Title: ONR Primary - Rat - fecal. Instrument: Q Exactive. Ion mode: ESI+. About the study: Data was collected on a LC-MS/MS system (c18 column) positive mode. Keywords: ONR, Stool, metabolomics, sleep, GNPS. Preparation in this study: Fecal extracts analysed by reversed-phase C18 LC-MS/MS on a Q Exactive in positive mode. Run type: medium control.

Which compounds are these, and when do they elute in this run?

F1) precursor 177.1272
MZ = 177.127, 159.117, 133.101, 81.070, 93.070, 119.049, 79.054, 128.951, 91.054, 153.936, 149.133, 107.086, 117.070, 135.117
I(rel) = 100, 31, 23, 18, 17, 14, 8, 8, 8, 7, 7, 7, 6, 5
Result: Fragment formulas: 159.117 C12H15+, 133.101 C10H13+, 93.070 C7H9+, 81.070 C6H9+. Composition C12H17O+; not identified further. (p = 1.00). RT = 4.6 min

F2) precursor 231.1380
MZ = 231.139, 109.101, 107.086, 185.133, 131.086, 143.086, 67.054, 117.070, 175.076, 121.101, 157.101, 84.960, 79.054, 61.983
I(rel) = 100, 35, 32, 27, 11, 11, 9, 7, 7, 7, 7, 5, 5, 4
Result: Main product ions: 185.133 C14H17+, 109.101 C8H13+, 107.086 C8H11+. Composition C15H19O2+; not identified further. (p = 1.00). RT = 3.1 min

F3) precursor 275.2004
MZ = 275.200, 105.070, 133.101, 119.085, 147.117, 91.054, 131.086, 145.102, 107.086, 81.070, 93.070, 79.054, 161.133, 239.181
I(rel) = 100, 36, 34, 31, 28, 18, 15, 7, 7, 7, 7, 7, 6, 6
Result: Fragment formulas: 133.101 C10H13+, 119.085 C9H11+, 105.070 C8H9+. Composition C18H27O2+; not identified further. Class: Fatty Acyls. (p = 1.00). RT = 4.2 min

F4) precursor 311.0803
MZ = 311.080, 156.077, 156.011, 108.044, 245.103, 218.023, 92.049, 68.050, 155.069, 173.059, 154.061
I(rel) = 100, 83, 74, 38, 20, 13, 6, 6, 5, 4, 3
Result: Fragments: 156.077 C6H10N3O2+, 156.011 C6H6NO2S+, 108.044 C6H6NO+. Sulfadimethoxine, C12H14N4O4S, [M+H]+, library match (level 2). SMILES COc1cc(NS(=O)(=O)c2ccc(N)cc2)nc(OC)n1 The spectrum does not separate it from Sulfadoxine (COc1ncnc(NS(=O)(=O)c2ccc(N)cc2)c1OC). Compound class: Benzenoids > Benzene and substituted derivatives. RT = 3.6 min

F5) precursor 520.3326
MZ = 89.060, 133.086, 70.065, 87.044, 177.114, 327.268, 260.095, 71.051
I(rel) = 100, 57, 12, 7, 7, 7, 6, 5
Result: Fragments: 133.086 C6H13O3+, 89.060 C4H9O2+, 87.044 C4H7O2+. Best structure, with high confidence: undecaethylene glycol, OCCOCCOCCOCCOCCOCCOCCOCCOCCOCCOCCO (C22H46O12, [M+NH4]+). Class: Organooxygen compounds. (p = 0.94). RT = 2.9 min.
Chance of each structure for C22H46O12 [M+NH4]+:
  undecaethylene glycol, OCCOCCOCCOCCOCCOCCOCCOCCOCCOCCOCCO (0.94)
  other (0.06)

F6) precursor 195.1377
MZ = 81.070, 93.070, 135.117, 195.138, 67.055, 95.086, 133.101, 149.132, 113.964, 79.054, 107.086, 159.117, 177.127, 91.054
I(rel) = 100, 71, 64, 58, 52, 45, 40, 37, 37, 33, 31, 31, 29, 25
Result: Assigned ions: 135.117 C10H15+, 93.070 C7H9+, 81.070 C6H9+. Composition C12H19O2+; not identified further. (p = 1.00). RT = 4.4 min

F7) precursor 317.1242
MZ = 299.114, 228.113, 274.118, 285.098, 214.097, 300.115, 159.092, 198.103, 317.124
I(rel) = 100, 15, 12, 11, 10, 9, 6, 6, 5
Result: C15H17N4O4+; most likely C15H16N4O4 as [M+H]+. No structure assigned. Class: Pteridines and derivatives. (p = 0.96). RT = 3.0 min

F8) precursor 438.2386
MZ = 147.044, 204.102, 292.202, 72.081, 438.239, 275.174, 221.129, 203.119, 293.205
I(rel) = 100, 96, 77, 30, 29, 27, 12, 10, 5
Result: Main product ions: 292.202 C16H26N3O2+, 221.129 C12H17N2O2+, 204.102 C12H14NO2+, 203.119 C12H15N2O+, 147.044 C9H7O2+, 72.081 C4H10N+. Formula C25H31N3O4, ion [M+H]+. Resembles Dicoumaroyl Spermidine (O=C(C=Cc1ccc(O)cc1)NCCCCNCCCNC(=O)C=Cc1ccc(O)cc1) but not peak for peak; possibly an isomer. Belongs to Benzenoids > Benzene and substituted derivatives. RT = 2.8 min

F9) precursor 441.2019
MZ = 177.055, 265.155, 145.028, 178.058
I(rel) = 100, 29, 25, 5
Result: Fragment formulas: 265.155 C14H21N2O3+, 177.055 C10H9O3+, 145.028 C9H5O2+. Diferuloyl putrescine, C24H28N2O6, [M+H]+, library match (level 2). SMILES COc1cc(C=CC(=O)NCCCCNC(=O)C=Cc2ccc(O)c(OC)c2)ccc1O. Compound class: Phenols. RT = 3.5 min

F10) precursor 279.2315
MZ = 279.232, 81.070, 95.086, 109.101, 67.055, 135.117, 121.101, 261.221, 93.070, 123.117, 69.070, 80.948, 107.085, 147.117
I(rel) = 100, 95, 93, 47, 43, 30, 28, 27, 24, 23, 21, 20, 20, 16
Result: Peaks explained: 95.086 C7H11+, 81.070 C6H9+. Composition C18H31O2+; not identified further. Class: Fatty Acyls. (p = 1.00). RT = 4.4 min

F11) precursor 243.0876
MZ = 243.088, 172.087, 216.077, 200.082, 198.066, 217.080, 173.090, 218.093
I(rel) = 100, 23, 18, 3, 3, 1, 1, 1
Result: Fragments: 216.077 C11H10N3O2+, 200.082 C11H10N3O+, 198.066 C11H8N3O+, 172.087 C10H10N3+. [M+H]+, C12H10N4O2, Cc1cc2nc3nc(O)nc(O)c3nc2cc1C, lumichrome [level 2]. Class: Organoheterocyclic compounds > Pteridines and derivatives. RT = 3.2 min

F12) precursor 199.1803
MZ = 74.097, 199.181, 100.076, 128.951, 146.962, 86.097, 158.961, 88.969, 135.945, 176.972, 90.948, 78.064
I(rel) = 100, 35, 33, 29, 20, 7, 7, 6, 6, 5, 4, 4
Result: Peaks explained: 100.076 C5H10NO+, 86.097 C5H12N+, 74.097 C4H12N+. C11H23N2O+; most likely C11H22N2O as [M+H]+. No structure assigned. Class: Organic carbonic acids and derivatives. (p = 0.97). RT = 2.7 min.
Chance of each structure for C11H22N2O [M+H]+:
  3-cyclohexyl-1,1-diethylurea, CCN(CC)C(=O)NC1CCCCC1 (0.18)
  other (0.82)

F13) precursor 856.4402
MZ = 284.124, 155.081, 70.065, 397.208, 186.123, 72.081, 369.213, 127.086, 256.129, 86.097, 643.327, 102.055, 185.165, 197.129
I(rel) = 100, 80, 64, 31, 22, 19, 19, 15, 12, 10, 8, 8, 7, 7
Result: C37H62N9O14+; most likely C37H61N9O14 as [M+H]+. No structure assigned. Class: Carboxylic acids and derivatives. (p = 0.98). RT = 2.7 min

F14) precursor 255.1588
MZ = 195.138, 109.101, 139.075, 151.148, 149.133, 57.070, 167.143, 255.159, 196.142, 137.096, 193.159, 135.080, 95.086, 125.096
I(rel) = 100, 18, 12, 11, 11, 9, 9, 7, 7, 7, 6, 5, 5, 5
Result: Peaks explained: 195.138 C12H19O2+, 109.101 C8H13+. C14H23O4+; most likely C14H22O4 as [M+H]+. No structure assigned. (p = 0.91). RT = 4.8 min

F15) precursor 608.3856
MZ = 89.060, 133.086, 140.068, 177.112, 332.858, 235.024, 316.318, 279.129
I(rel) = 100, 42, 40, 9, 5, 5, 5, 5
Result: Assigned ions: 133.086 C6H13O3+, 89.060 C4H9O2+. Best structure, with high confidence: HO-PEG13-OH, OCCOCCOCCOCCOCCOCCOCCOCCOCCOCCOCCOCCOCCO (C26H54O14, [M+NH4]+). Class: Organooxygen compounds. (p = 0.92). RT = 3.0 min.
Chance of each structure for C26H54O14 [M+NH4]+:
  HO-PEG13-OH, OCCOCCOCCOCCOCCOCCOCCOCCOCCOCCOCCOCCOCCO (0.92)
  other (0.08)

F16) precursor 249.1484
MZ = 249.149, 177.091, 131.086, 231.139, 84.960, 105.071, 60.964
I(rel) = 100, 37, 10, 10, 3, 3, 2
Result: Assigned ions: 177.091 C11H13O2+, 131.086 C10H11+. Composition C15H21O3+; not identified further. (p = 1.00). RT = 3.2 min

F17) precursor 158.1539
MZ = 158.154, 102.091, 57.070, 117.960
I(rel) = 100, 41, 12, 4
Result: Fragment formulas: 102.091 C5H12NO+, 57.070 C4H9+. C9H20NO+; most likely C9H19NO as [M+H]+. No structure assigned. (p = 0.97). RT = 4.6 min

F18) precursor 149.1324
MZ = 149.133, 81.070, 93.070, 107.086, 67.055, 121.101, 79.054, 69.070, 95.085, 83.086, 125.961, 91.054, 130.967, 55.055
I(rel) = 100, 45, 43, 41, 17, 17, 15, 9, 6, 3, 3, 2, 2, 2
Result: Assigned ions: 107.086 C8H11+, 93.070 C7H9+, 81.070 C6H9+. Composition C11H17+; not identified further. (p = 1.00). RT = 4.4 min
